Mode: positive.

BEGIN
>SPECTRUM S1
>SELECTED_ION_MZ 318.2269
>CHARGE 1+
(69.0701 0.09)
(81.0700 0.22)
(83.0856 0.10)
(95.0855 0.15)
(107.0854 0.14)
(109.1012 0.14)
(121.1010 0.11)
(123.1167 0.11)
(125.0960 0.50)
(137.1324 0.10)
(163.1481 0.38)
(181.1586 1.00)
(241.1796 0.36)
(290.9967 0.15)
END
Likely formula C16H28O5 ([M+NH4]+, ion C16H32NO5+). tR 320 s.
Annotated peaks: m/z 69.0701 C5H9+; m/z 81.0700 C6H9+; m/z 83.0856 C6H11+; m/z 95.0855 C7H11+; m/z 107.0854 C8H11+; m/z 109.1012 C8H13+; m/z 123.1167 C9H15+ loss of C7H17NO5; m/z 125.0960 C8H13O+ loss of C8H19NO4; m/z 137.1324 C10H17+ loss of C6H15NO5; m/z 163.1481 C12H19+ loss of C4H13NO5; m/z 181.1586 C12H21O+ loss of C4H11NO4; m/z 241.1796 C14H25O3+ loss of C2H7NO2

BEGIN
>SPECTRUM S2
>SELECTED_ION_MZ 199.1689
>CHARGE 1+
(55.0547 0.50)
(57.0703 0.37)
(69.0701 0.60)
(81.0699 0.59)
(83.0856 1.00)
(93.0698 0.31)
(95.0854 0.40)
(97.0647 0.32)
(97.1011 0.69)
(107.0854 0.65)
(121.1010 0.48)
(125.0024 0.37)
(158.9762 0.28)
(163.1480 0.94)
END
The ion is C12H23O2+. tR 309 s.
Annotated peaks: m/z 55.0547 C4H7+ loss of C8H16O2; m/z 57.0703 C4H9+ loss of C8H14O2; m/z 69.0701 C5H9+ loss of C7H14O2; m/z 81.0699 C6H9+ loss of C6H14O2; m/z 83.0856 C6H11+ loss of C6H12O2; m/z 93.0698 C7H9+ loss of C5H14O2; m/z 95.0854 C7H11+ loss of C5H12O2; m/z 97.0647 C6H9O+ loss of C6H14O; m/z 97.1011 C7H13+ loss of C5H10O2; m/z 107.0854 C8H11+ loss of C4H12O2; m/z 163.1480 C12H19+ loss of 2 H2O
Chance of each structure: 5-Dodecanolide, CCCCCCCC1CCCC(=O)O1 as [M+H]+ (0.09); 3-hydroxylauric acid, CCCCCCCCCC(O)CC(=O)O as [M+H-H2O]+ (0.06); 12-Hydroxy lauric acid, O=C(O)CCCCCCCCCCCO as [M+H-H2O]+ (0.04); not listed (0.81)

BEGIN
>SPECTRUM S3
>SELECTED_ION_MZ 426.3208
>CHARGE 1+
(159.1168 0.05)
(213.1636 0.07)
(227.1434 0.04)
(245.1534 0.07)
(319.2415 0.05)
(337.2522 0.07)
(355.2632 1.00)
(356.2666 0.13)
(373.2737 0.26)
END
[M+NH4]+ of cholic acid (C24H40O5); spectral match. C1CC(C(C)CCC(=O)O)C2(C)C(O)CC3C(C(O)CC4CC(O)CCC43C)C12. tR 296 s.
Annotated peaks: m/z 159.1168 C12H15+; m/z 213.1636 C16H21+; m/z 227.1434 C16H19O+ loss of C8H25NO4; m/z 337.2522 C24H33O+ loss of H11NO4; m/z 355.2632 C24H35O2+ loss of H9NO3; m/z 373.2737 C24H37O3+ loss of 2 H2O + NH3

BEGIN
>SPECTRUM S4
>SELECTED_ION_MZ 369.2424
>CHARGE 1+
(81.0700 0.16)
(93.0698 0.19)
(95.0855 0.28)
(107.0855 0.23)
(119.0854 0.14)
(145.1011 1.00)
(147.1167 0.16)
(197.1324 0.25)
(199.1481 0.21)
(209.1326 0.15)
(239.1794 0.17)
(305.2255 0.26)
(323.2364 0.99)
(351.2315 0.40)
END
The ion is C24H33O3+. tR 317 s.
Annotated peaks: m/z 81.0700 C6H9+; m/z 93.0698 C7H9+; m/z 95.0855 C7H11+; m/z 107.0855 C8H11+; m/z 119.0854 C9H11+; m/z 145.1011 C11H13+; m/z 147.1167 C11H15+; m/z 197.1324 C15H17+ loss of C9H16O3; m/z 199.1481 C15H19+ loss of C9H14O3; m/z 209.1326 C16H17+ loss of C8H16O3; m/z 239.1794 C18H23+ loss of C6H10O3; m/z 305.2255 C23H29+ loss of CH2O2 + H2O; m/z 323.2364 C23H31O+ loss of CH2O2; m/z 351.2315 C24H31O2+ loss of H2O

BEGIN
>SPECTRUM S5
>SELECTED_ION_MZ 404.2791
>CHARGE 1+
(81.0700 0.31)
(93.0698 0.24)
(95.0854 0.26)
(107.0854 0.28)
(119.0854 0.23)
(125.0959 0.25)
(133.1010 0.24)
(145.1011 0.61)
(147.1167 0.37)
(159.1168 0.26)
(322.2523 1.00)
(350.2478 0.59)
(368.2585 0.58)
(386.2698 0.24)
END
Likely formula C24H37NO4 ([M+H]+, ion C24H38NO4+). tR 312 s.
Annotated peaks: m/z 81.0700 C6H9+; m/z 93.0698 C7H9+; m/z 95.0854 C7H11+; m/z 107.0854 C8H11+; m/z 119.0854 C9H11+; m/z 125.0959 C8H13O+; m/z 145.1011 C11H13+; m/z 147.1167 C11H15+; m/z 159.1168 C12H15+; m/z 322.2523 C23H32N+ loss of CH6O4; m/z 350.2478 C24H32NO+ loss of 3 H2O; m/z 368.2585 C24H34NO2+ loss of 2 H2O; m/z 386.2698 C24H36NO3+ loss of H2O

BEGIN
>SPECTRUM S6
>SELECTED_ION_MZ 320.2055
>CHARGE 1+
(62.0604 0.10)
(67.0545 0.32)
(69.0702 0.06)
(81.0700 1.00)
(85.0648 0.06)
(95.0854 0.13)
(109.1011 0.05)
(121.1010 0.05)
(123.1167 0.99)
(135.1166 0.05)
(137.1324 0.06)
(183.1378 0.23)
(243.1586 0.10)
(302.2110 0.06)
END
Likely formula C15H26O6 ([M+NH4]+, ion C15H30NO6+). tR 310 s.
Annotated peaks: m/z 67.0545 C5H7+; m/z 69.0702 C5H9+; m/z 81.0700 C6H9+; m/z 85.0648 C5H9O+; m/z 95.0854 C7H11+; m/z 109.1011 C8H13+; m/z 123.1167 C9H15+ loss of C6H15NO6; m/z 135.1166 C10H15+ loss of C5H15NO6; m/z 137.1324 C10H17+ loss of C5H13NO6; m/z 183.1378 C11H19O2+ loss of C4H11NO4; m/z 243.1586 C13H23O4+ loss of C2H7NO2
Chance of each structure for C15H26O6 [M+NH4]+: 2,2-bis(acetyloxymethyl)heptyl acetate, CCCCCC(COC(C)=O)(COC(C)=O)COC(C)=O (0.32); (6,7-diacetyloxy-5-ethylheptyl) acetate, CCC(CCCCOC(C)=O)C(COC(C)=O)OC(C)=O (0.04); CCCCCCC(OC(C)=O)C(COC(C)=O)OC(C)=O (in silico) (0.04); not listed (0.60)

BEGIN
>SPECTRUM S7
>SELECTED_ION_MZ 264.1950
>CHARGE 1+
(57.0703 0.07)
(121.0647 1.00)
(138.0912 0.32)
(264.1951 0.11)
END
Level 2: C16H25NO2 | [M+H]+ | CCCCCCCC(=O)NCCc1ccc(O)cc1 A positional isomer or stereoisomer could give the same spectrum. tR 299 s.
Annotated peaks: m/z 57.0703 C4H9+; m/z 121.0647 C8H9O+ loss of C8H17NO; m/z 138.0912 C8H12NO+ loss of C8H14O; m/z 264.1951 precursor

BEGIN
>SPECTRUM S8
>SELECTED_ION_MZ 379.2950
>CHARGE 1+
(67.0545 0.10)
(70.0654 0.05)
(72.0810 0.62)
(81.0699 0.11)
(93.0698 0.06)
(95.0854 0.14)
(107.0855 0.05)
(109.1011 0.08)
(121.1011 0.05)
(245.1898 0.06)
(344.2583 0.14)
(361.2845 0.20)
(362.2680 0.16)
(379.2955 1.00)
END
Likely formula C22H38N2O3 ([M+H]+, ion C22H39N2O3+). tR 295 s.
Annotated peaks: m/z 67.0545 C5H7+; m/z 70.0654 C4H8N+; m/z 72.0810 C4H10N+; m/z 81.0699 C6H9+; m/z 93.0698 C7H9+; m/z 95.0854 C7H11+; m/z 107.0855 C8H11+; m/z 109.1011 C8H13+; m/z 245.1898 C17H25O+ loss of C5H14N2O2; m/z 344.2583 C22H34NO2+ loss of H2O + NH3; m/z 361.2845 C22H37N2O2+ loss of H2O; m/z 362.2680 C22H36NO3+ loss of NH3; m/z 379.2955 precursor

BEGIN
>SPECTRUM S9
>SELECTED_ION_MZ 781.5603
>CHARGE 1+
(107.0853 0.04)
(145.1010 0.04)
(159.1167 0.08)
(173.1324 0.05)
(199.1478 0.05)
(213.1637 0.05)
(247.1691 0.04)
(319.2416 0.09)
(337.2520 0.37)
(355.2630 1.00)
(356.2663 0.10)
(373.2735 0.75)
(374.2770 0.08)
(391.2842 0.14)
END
The ion is C48H77O8+. tR 320 s.
Annotated peaks: m/z 107.0853 C8H11+; m/z 145.1010 C11H13+; m/z 159.1167 C12H15+; m/z 173.1324 C13H17+; m/z 199.1478 C15H19+; m/z 213.1637 C16H21+; m/z 247.1691 C16H23O2+; m/z 319.2416 C24H31+; m/z 337.2520 C24H33O+; m/z 355.2630 C24H35O2+; m/z 373.2735 C24H37O3+; m/z 391.2842 C24H39O4+

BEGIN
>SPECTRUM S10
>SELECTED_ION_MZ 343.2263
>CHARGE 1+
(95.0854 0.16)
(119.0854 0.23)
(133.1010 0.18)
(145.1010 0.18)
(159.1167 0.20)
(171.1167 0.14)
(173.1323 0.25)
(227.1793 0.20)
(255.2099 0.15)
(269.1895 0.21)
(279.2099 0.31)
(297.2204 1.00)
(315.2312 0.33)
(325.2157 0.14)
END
The ion is C22H31O3+. tR 296 s.
Annotated peaks: m/z 95.0854 C7H11+; m/z 119.0854 C9H11+; m/z 145.1010 C11H13+ loss of C11H18O3; m/z 159.1167 C12H15+ loss of C10H16O3; m/z 171.1167 C13H15+ loss of C9H16O3; m/z 173.1323 C13H17+ loss of C9H14O3; m/z 227.1793 C17H23+ loss of C5H8O3; m/z 255.2099 C19H27+ loss of C3H4O3; m/z 269.1895 C19H25O+ loss of C3H6O2; m/z 279.2099 C21H27+ loss of CH2O2 + H2O; m/z 297.2204 C21H29O+ loss of CH2O2; m/z 315.2312 C21H31O2+ loss of CO; m/z 325.2157 C22H29O2+ loss of H2O

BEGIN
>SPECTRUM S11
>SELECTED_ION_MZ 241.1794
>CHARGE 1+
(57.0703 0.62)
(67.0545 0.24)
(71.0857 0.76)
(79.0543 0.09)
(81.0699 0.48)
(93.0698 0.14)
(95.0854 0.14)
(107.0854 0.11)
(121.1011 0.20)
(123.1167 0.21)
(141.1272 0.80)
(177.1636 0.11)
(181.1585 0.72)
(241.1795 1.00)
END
The ion is C14H25O3+. tR 306 s.
Annotated peaks: m/z 57.0703 C4H9+ loss of C10H16O3; m/z 67.0545 C5H7+ loss of C9H18O3; m/z 71.0857 C5H11+ loss of C9H14O3; m/z 79.0543 C6H7+ loss of C8H18O3; m/z 81.0699 C6H9+ loss of C8H16O3; m/z 93.0698 C7H9+ loss of C7H16O3; m/z 95.0854 C7H11+ loss of C7H14O3; m/z 107.0854 C8H11+ loss of C6H14O3; m/z 123.1167 C9H15+ loss of C5H10O3; m/z 141.1272 C9H17O+ loss of C5H8O2; m/z 177.1636 C13H21+ loss of CH2O2 + H2O; m/z 181.1585 C12H21O+ loss of C2H4O2; m/z 241.1795 precursor

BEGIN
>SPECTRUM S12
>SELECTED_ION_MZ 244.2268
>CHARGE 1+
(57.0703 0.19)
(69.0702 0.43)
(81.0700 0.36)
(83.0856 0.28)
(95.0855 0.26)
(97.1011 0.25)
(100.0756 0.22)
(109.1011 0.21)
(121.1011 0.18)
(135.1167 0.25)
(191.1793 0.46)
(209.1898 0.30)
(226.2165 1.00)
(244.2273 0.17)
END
The ion is C14H30NO2+. tR 307 s.
Annotated peaks: m/z 57.0703 C4H9+ loss of C10H21NO2; m/z 69.0702 C5H9+ loss of C9H21NO2; m/z 81.0700 C6H9+ loss of C8H21NO2; m/z 83.0856 C6H11+ loss of C8H19NO2; m/z 95.0855 C7H11+ loss of C7H19NO2; m/z 97.1011 C7H13+ loss of C7H17NO2; m/z 100.0756 C5H10NO+ loss of C9H20O; m/z 109.1011 C8H13+ loss of C6H17NO2; m/z 191.1793 C14H23+ loss of 2 H2O + NH3; m/z 209.1898 C14H25O+ loss of H2O + NH3; m/z 226.2165 C14H28NO+ loss of H2O; m/z 244.2273 precursor
Chance of each structure for C14H29NO2 [M+H]+: 3-hydroxytetradecanamide, CCCCCCCCCCCC(O)CC(N)=O (0.20); not listed (0.80)

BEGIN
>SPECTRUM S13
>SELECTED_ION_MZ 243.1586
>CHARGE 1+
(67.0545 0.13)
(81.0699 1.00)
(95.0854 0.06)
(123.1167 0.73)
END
Likely formula C13H22O4 ([M+H]+, ion C13H23O4+). tR 313 s.
Annotated peaks: m/z 67.0545 C5H7+ loss of C8H16O4; m/z 81.0699 C6H9+ loss of C7H14O4; m/z 95.0854 C7H11+ loss of C6H12O4; m/z 123.1167 C9H15+ loss of C4H8O4

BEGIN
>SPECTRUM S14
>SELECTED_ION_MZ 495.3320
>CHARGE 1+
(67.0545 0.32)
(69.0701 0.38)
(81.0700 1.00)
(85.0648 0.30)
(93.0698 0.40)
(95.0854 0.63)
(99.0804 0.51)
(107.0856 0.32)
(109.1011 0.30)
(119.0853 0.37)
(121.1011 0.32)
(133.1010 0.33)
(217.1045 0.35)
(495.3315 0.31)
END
The ion is C28H47O7+. tR 309 s.
Annotated peaks: m/z 67.0545 C5H7+; m/z 69.0701 C5H9+; m/z 81.0700 C6H9+; m/z 85.0648 C5H9O+; m/z 93.0698 C7H9+; m/z 95.0854 C7H11+; m/z 99.0804 C6H11O+; m/z 107.0856 C8H11+; m/z 109.1011 C8H13+; m/z 119.0853 C9H11+; m/z 495.3315 precursor
Chance of each structure for C28H46O7 [M+H]+: Pladienolide A, CCC(O)C(C)C1OC1CC(C)C=CC=C(C)C1OC(=O)CC(O)CCC(C)(O)C(O)C=CC1C (0.10); CCC(O)C(C)C1OC1CC(C)C=CC=CC1OC(=O)C(C)C(O)CCC(C)(O)C(O)C=CC1C (0.07); CCC(O)C(C)C1OC1CC(C)(O)C=CC=C(C)C1OC(=O)CC(O)CCC(C)(O)CC=CC1C (0.04); CCC(O)C(C)C1OC1CC(C)C=CC=C(C)C1OC(=O)CC(O)CCC(C)(O)CCC(=O)C1C (0.03); not listed (0.76)

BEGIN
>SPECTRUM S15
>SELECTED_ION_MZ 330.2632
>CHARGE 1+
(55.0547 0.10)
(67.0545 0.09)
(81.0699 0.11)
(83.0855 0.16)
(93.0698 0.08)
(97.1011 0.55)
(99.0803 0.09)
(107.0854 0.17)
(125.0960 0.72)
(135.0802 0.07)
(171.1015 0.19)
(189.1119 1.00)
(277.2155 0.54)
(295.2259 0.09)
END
The ion is C18H36NO4+. tR 318 s.
Annotated peaks: m/z 55.0547 C4H7+; m/z 67.0545 C5H7+; m/z 81.0699 C6H9+; m/z 83.0855 C6H11+; m/z 93.0698 C7H9+; m/z 97.1011 C7H13+; m/z 99.0803 C6H11O+; m/z 107.0854 C8H11+; m/z 125.0960 C8H13O+; m/z 135.0802 C9H11O+ loss of C9H25NO3; m/z 171.1015 C9H15O3+ loss of C9H21NO; m/z 189.1119 C9H17O4+ loss of C9H19N; m/z 277.2155 C18H29O2+ loss of 2 H2O + NH3; m/z 295.2259 C18H31O3+ loss of H2O + NH3

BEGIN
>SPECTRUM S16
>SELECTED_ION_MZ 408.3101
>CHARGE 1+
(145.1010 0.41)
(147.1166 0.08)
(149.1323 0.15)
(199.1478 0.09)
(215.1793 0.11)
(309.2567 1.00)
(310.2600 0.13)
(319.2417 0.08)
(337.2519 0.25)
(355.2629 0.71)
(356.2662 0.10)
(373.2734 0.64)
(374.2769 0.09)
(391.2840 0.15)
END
C24H38O4, [M+NH4]+: 12-Ketolithocholic acid or an isomer (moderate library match). CC(CCC(=O)O)C1CCC2C3CCC4CC(O)CCC4(C)C3CC(=O)C12C. tR 321 s.
Annotated peaks: m/z 145.1010 C11H13+; m/z 147.1166 C11H15+; m/z 149.1323 C11H17+; m/z 199.1478 C15H19+; m/z 215.1793 C16H23+ loss of C8H19NO4; m/z 309.2567 C23H33+ loss of CH9NO4; m/z 337.2519 C24H33O+ loss of H9NO3; m/z 355.2629 C24H35O2+ loss of 2 H2O + NH3; m/z 373.2734 C24H37O3+ loss of H2O + NH3; m/z 391.2840 C24H39O4+ loss of NH3

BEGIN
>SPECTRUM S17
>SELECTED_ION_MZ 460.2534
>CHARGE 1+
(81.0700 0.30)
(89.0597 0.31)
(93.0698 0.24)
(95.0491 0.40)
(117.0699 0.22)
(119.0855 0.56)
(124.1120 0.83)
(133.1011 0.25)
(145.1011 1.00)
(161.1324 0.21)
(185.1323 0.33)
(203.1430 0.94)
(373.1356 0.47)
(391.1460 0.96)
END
The ion is C22H38NO9+. tR 303 s.
Annotated peaks: m/z 81.0700 C6H9+; m/z 89.0597 C4H9O2+; m/z 93.0698 C7H9+; m/z 95.0491 C6H7O+; m/z 117.0699 C9H9+; m/z 119.0855 C9H11+; m/z 145.1011 C11H13+; m/z 161.1324 C12H17+; m/z 185.1323 C14H17+; m/z 203.1430 C14H19O+

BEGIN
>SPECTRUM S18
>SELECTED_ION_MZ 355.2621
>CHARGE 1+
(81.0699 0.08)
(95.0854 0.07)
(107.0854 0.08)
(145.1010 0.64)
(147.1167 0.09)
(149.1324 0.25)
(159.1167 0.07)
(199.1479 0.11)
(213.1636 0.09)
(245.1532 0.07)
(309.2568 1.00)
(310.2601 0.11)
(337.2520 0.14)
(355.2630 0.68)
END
The ion is C24H35O2+. Likely class: Steroids and steroid derivatives. May be an in-source fragment. Possibly an in-source product of S16. tR 322 s.
Annotated peaks: m/z 81.0699 C6H9+; m/z 95.0854 C7H11+; m/z 107.0854 C8H11+; m/z 145.1010 C11H13+; m/z 147.1167 C11H15+; m/z 149.1324 C11H17+; m/z 159.1167 C12H15+ loss of C12H20O2; m/z 199.1479 C15H19+ loss of C9H16O2; m/z 213.1636 C16H21+ loss of C8H14O2; m/z 245.1532 C16H21O2+ loss of C8H14; m/z 309.2568 C23H33+ loss of CH2O2; m/z 337.2520 C24H33O+ loss of H2O; m/z 355.2630 precursor

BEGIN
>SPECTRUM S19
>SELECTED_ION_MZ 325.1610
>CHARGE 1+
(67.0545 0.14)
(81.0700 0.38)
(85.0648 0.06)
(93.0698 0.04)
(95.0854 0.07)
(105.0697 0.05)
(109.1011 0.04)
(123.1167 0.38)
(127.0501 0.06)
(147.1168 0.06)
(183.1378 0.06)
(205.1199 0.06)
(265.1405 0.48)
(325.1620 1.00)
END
Likely formula C15H26O6 ([M+Na]+, ion C15H26NaO6+). Likely class: Carboxylic acids and derivatives. tR 309 s.
Annotated peaks: m/z 67.0545 C5H7+; m/z 81.0700 C6H9+; m/z 85.0648 C5H9O+; m/z 93.0698 C7H9+; m/z 95.0854 C7H11+; m/z 105.0697 C8H9+; m/z 109.1011 C8H13+; m/z 123.1167 C9H15+; m/z 147.1168 C11H15+ loss of C4H11NaO6; m/z 183.1378 C11H19O2+ loss of C4H7NaO4; m/z 205.1199 C11H18NaO2+ loss of C4H8O4; m/z 265.1405 C13H22NaO4+ loss of C2H4O2; m/z 325.1620 precursor
Chance of each structure for C15H26O6 [M+Na]+: (3,6-diacetyloxy-2,4-dimethylheptyl) acetate, CC(=O)OCC(C)C(OC(C)=O)C(C)CC(C)OC(C)=O (0.05); [(3R,4S,6R)-4,6-diacetyloxy-7-methyloctan-3-yl] acetate, CCC(OC(C)=O)C(CC(OC(C)=O)C(C)C)OC(C)=O (0.04); CCCCCC(OC(C)=O)C(CCOC(C)=O)OC(C)=O (in silico) (0.03); not listed (0.88)

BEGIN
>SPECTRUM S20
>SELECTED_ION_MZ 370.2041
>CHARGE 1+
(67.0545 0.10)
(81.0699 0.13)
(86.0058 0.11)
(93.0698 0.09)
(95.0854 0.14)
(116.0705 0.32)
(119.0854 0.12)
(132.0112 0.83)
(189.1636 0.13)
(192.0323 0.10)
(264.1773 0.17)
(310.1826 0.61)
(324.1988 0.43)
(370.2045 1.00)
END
Likely formula C19H31NO4S ([M+H]+, ion C19H32NO4S+). Likely class: Carboxylic acids and derivatives. tR 303 s.
Annotated peaks: m/z 67.0545 C5H7+; m/z 81.0699 C6H9+; m/z 86.0058 C3H4NS+; m/z 93.0698 C7H9+; m/z 95.0854 C7H11+; m/z 116.0705 C5H10NO2+; m/z 119.0854 C9H11+; m/z 132.0112 C4H6NO2S+; m/z 189.1636 C14H21+ loss of C5H11NO4S; m/z 192.0323 C6H10NO4S+ loss of C13H22; m/z 264.1773 C16H26NS+ loss of C3H6O4; m/z 310.1826 C17H28NO2S+ loss of C2H4O2; m/z 324.1988 C18H30NO2S+ loss of CH2O2; m/z 370.2045 precursor

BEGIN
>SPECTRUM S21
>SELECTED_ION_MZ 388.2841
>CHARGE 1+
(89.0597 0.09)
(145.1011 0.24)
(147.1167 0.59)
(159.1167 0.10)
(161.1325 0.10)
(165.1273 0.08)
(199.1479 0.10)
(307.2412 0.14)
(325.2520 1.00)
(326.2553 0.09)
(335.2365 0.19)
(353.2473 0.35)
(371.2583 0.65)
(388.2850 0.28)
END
The ion is C24H38NO3+. tR 295 s.
Annotated peaks: m/z 145.1011 C11H13+; m/z 147.1167 C11H15+; m/z 159.1167 C12H15+; m/z 161.1325 C12H17+; m/z 165.1273 C11H17O+; m/z 199.1479 C15H19+ loss of C9H19NO3; m/z 307.2412 C23H31+ loss of CH7NO3; m/z 325.2520 C23H33O+ loss of CH5NO2; m/z 335.2365 C24H31O+ loss of 2 H2O + NH3; m/z 353.2473 C24H33O2+ loss of H2O + NH3; m/z 371.2583 C24H35O3+ loss of NH3; m/z 388.2850 precursor

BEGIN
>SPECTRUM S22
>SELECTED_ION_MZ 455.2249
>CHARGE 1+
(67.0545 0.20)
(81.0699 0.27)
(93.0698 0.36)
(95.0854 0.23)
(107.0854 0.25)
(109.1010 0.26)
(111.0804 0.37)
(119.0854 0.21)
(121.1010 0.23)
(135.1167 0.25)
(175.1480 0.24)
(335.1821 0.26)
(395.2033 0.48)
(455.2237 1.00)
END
Likely formula C21H36O9 ([M+Na]+, ion C21H36NaO9+). tR 302 s.
Annotated peaks: m/z 67.0545 C5H7+; m/z 81.0699 C6H9+; m/z 93.0698 C7H9+; m/z 95.0854 C7H11+; m/z 107.0854 C8H11+; m/z 109.1010 C8H13+; m/z 111.0804 C7H11O+; m/z 119.0854 C9H11+; m/z 135.1167 C10H15+; m/z 175.1480 C13H19+; m/z 335.1821 C17H28NaO5+ loss of C4H8O4; m/z 395.2033 C19H32NaO7+ loss of C2H4O2; m/z 455.2237 precursor

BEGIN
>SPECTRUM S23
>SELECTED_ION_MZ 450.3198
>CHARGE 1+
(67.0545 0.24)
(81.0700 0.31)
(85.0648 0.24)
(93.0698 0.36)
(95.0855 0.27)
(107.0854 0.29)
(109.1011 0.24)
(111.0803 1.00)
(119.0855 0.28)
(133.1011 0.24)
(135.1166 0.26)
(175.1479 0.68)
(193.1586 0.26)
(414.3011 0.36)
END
[M+H]+ of C26H43NO5: Glycoursodeoxycholic acid, CC(CCC(=O)NCC(=O)O)C1CCC2C3C(O)CC4CC(O)CCC4(C)C3CCC12C, or an isomer much like it. Likely class: Steroids and steroid derivatives. tR 302 s.
Annotated peaks: m/z 67.0545 C5H7+; m/z 81.0700 C6H9+; m/z 85.0648 C5H9O+; m/z 93.0698 C7H9+; m/z 95.0855 C7H11+; m/z 107.0854 C8H11+; m/z 109.1011 C8H13+; m/z 111.0803 C7H11O+; m/z 119.0855 C9H11+; m/z 135.1166 C10H15+; m/z 175.1479 C13H19+; m/z 193.1586 C13H21O+; m/z 414.3011 C26H40NO3+ loss of 2 H2O

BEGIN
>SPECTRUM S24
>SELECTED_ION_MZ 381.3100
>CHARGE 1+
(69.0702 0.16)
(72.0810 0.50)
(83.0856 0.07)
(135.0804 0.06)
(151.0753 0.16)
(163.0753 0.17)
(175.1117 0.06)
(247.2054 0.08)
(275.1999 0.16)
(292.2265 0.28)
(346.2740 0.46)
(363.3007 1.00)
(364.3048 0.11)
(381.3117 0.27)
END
The ion is C22H41N2O3+. tR 322 s.
Annotated peaks: m/z 69.0702 C5H9+; m/z 72.0810 C4H10N+; m/z 83.0856 C6H11+; m/z 135.0804 C9H11O+; m/z 151.0753 C9H11O2+; m/z 163.0753 C10H11O2+; m/z 175.1117 C12H15O+; m/z 247.2054 C17H27O+ loss of C5H14N2O2; m/z 292.2265 C18H30NO2+ loss of C4H11NO; m/z 346.2740 C22H36NO2+ loss of H2O + NH3; m/z 363.3007 C22H39N2O2+ loss of H2O; m/z 381.3117 precursor

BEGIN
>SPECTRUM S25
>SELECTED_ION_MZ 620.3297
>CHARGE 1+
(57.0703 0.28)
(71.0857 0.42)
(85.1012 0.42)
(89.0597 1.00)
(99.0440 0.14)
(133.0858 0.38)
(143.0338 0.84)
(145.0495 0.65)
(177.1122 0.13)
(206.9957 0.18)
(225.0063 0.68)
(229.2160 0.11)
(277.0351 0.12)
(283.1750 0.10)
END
Likely formula C26H50O13S ([M+NH4]+, ion C26H54NO13S+). tR 317 s.
Annotated peaks: m/z 57.0703 C4H9+; m/z 71.0857 C5H11+; m/z 85.1012 C6H13+; m/z 89.0597 C4H9O2+; m/z 99.0440 C5H7O2+; m/z 143.0338 C6H7O4+; m/z 145.0495 C6H9O4+; m/z 177.1122 C8H17O4+; m/z 206.9957 C6H7O6S+; m/z 225.0063 C6H9O7S+; m/z 229.2160 C14H29O2+; m/z 277.0351 C13H9O7+; m/z 283.1750 C12H27O7+
Chance of each structure for C26H50O13S [M+NH4]+: CCCCCCCCCCOCCOCCOCCOCCOCCOCCOC(=O)C(CC(=O)O)S(=O)(=O)O (in silico) (0.06); CCCCCCCCCCOCCOCCOCCOCCOCCOCCOC(=O)CC(C(=O)O)S(=O)(=O)O (in silico) (0.05); not listed (0.89)

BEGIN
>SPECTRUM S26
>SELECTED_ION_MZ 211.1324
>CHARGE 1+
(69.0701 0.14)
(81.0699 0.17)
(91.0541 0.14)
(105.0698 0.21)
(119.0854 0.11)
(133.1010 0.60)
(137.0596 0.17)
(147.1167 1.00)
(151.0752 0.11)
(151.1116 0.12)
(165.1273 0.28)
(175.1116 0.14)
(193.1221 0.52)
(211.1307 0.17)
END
Jasmonic acid, C12H18O3, [M+H]+, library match (level 2). SMILES CCC=CCC1C(=O)CCC1CC(=O)O. tR 295 s.
Annotated peaks: m/z 69.0701 C5H9+ loss of C7H10O3; m/z 81.0699 C6H9+ loss of C6H10O3; m/z 91.0541 C7H7+ loss of C5H12O3; m/z 105.0698 C8H9+ loss of C4H10O3; m/z 119.0854 C9H11+ loss of C3H8O3; m/z 137.0596 C8H9O2+ loss of C4H10O; m/z 147.1167 C11H15+ loss of CH2O2 + H2O; m/z 151.0752 C9H11O2+ loss of C3H8O; m/z 151.1116 C10H15O+ loss of C2H4O2; m/z 165.1273 C11H17O+ loss of CH2O2; m/z 175.1116 C12H15O+ loss of 2 H2O; m/z 193.1221 C12H17O2+ loss of H2O; m/z 211.1307 precursor

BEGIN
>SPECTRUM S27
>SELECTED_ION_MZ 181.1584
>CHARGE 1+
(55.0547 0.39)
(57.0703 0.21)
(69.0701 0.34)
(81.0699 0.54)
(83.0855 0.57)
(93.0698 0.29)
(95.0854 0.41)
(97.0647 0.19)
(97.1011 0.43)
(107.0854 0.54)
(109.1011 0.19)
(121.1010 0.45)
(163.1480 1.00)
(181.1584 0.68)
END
The ion is C12H21O+. tR 309 s.
Annotated peaks: m/z 55.0547 C4H7+ loss of C8H14O; m/z 57.0703 C4H9+ loss of C8H12O; m/z 69.0701 C5H9+ loss of C7H12O; m/z 81.0699 C6H9+ loss of C6H12O; m/z 83.0855 C6H11+ loss of C6H10O; m/z 93.0698 C7H9+ loss of C5H12O; m/z 95.0854 C7H11+ loss of C5H10O; m/z 97.0647 C6H9O+ loss of C6H12; m/z 97.1011 C7H13+ loss of C5H8O; m/z 107.0854 C8H11+ loss of C4H10O; m/z 109.1011 C8H13+ loss of C4H8O; m/z 163.1480 C12H19+ loss of H2O; m/z 181.1584 precursor

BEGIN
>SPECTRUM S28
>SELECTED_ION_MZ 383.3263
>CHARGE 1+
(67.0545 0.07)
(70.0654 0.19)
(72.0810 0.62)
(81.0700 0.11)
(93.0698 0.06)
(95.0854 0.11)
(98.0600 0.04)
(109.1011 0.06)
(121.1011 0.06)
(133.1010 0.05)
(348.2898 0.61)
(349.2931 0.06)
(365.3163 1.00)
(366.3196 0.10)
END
Likely formula C22H42N2O3 ([M+H]+, ion C22H43N2O3+). tR 304 s.
Annotated peaks: m/z 67.0545 C5H7+; m/z 70.0654 C4H8N+; m/z 72.0810 C4H10N+; m/z 81.0700 C6H9+; m/z 93.0698 C7H9+; m/z 95.0854 C7H11+; m/z 98.0600 C5H8NO+; m/z 109.1011 C8H13+; m/z 348.2898 C22H38NO2+ loss of H2O + NH3; m/z 365.3163 C22H41N2O2+ loss of H2O

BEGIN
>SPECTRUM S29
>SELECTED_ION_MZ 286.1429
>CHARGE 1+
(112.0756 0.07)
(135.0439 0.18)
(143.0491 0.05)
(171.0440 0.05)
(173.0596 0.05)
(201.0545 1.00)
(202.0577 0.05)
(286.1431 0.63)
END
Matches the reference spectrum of Piperine. Formula C17H19NO3, ion [M+H]+, structure O=C(C=CC=Cc1ccc2c(c1)OCO2)N1CCCCC1. tR 317 s.
Annotated peaks: m/z 112.0756 C6H10NO+ loss of C11H10O2; m/z 135.0439 C8H7O2+ loss of C9H13NO; m/z 143.0491 C10H7O+ loss of C7H13NO2; m/z 171.0440 C11H7O2+ loss of C6H13NO; m/z 173.0596 C11H9O2+ loss of C6H11NO; m/z 201.0545 C12H9O3+ loss of C5H11N; m/z 286.1431 precursor

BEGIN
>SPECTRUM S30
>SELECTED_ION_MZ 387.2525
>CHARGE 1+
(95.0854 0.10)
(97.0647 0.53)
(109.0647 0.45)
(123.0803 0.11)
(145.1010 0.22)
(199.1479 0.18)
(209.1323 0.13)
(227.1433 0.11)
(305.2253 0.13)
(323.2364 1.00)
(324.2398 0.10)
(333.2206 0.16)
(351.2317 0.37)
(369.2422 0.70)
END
The ion is C24H35O4+. tR 304 s.
Annotated peaks: m/z 95.0854 C7H11+; m/z 97.0647 C6H9O+; m/z 109.0647 C7H9O+; m/z 123.0803 C8H11O+; m/z 145.1010 C11H13+; m/z 199.1479 C15H19+ loss of C9H16O4; m/z 209.1323 C16H17+ loss of C8H18O4; m/z 227.1433 C16H19O+ loss of C8H16O3; m/z 305.2253 C23H29+ loss of CH6O4; m/z 323.2364 C23H31O+ loss of CH2O2 + H2O; m/z 333.2206 C24H29O+ loss of 3 H2O; m/z 351.2317 C24H31O2+ loss of 2 H2O; m/z 369.2422 C24H33O3+ loss of H2O

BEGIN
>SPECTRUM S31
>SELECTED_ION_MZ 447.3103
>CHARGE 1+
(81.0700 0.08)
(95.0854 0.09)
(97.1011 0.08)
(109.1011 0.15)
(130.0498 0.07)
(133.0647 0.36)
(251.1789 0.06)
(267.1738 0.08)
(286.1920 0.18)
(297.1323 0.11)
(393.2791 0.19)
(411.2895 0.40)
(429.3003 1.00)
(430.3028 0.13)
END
The ion is C27H43O5+. tR 313 s.
Annotated peaks: m/z 81.0700 C6H9+; m/z 95.0854 C7H11+; m/z 97.1011 C7H13+; m/z 109.1011 C8H13+; m/z 133.0647 C9H9O+; m/z 286.1920 C19H26O2+•; m/z 393.2791 C27H37O2+ loss of 3 H2O; m/z 411.2895 C27H39O3+ loss of 2 H2O; m/z 429.3003 C27H41O4+ loss of H2O

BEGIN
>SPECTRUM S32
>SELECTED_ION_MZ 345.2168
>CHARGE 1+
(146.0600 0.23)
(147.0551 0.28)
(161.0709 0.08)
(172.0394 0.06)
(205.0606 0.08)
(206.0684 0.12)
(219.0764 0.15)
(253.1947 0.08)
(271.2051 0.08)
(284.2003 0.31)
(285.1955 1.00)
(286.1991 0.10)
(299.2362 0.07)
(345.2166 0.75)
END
Likely formula C20H28N2O3 ([M+H]+, ion C20H29N2O3+). tR 310 s.
Annotated peaks: m/z 146.0600 C9H8NO+ loss of C11H21NO2; m/z 147.0551 C8H7N2O+ loss of C12H22O2; m/z 161.0709 C9H9N2O+ loss of C11H20O2; m/z 172.0394 C10H6NO2+ loss of C10H23NO; m/z 205.0606 C10H9N2O3+ loss of C10H20; m/z 206.0684 C10H10N2O3+•; m/z 219.0764 C11H11N2O3+ loss of C9H18; m/z 253.1947 C19H25+ loss of CH4N2O3; m/z 271.2051 C19H27O+ loss of CH2N2O2; m/z 284.2003 C19H26NO+ loss of CH3NO2; m/z 285.1955 C18H25N2O+ loss of C2H4O2; m/z 345.2166 precursor

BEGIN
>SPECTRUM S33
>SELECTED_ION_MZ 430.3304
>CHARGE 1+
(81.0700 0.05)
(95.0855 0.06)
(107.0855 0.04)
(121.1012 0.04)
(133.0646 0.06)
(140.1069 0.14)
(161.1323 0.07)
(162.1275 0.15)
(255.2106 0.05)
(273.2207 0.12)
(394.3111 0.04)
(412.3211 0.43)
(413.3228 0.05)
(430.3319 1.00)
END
The ion is C27H44NO3+. Likely class: Steroids and steroid derivatives. tR 302 s.
Annotated peaks: m/z 81.0700 C6H9+; m/z 95.0855 C7H11+; m/z 107.0855 C8H11+; m/z 133.0646 C9H9O+; m/z 140.1069 C8H14NO+; m/z 161.1323 C12H17+; m/z 162.1275 C11H16N+; m/z 255.2106 C19H27+ loss of C8H17NO3; m/z 273.2207 C19H29O+ loss of C8H15NO2; m/z 394.3111 C27H40NO+ loss of 2 H2O; m/z 412.3211 C27H42NO2+ loss of H2O; m/z 430.3319 precursor

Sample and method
Source: Homo sapiens
Mass spectrometer: Q Exactive
Study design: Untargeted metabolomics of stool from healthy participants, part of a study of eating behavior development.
Method: C18 RP-UHPLC, Q Exactive, positive mode
Clinical group: healthy
Material: stool
Extract: ethanol-water (9:1)
Dataset: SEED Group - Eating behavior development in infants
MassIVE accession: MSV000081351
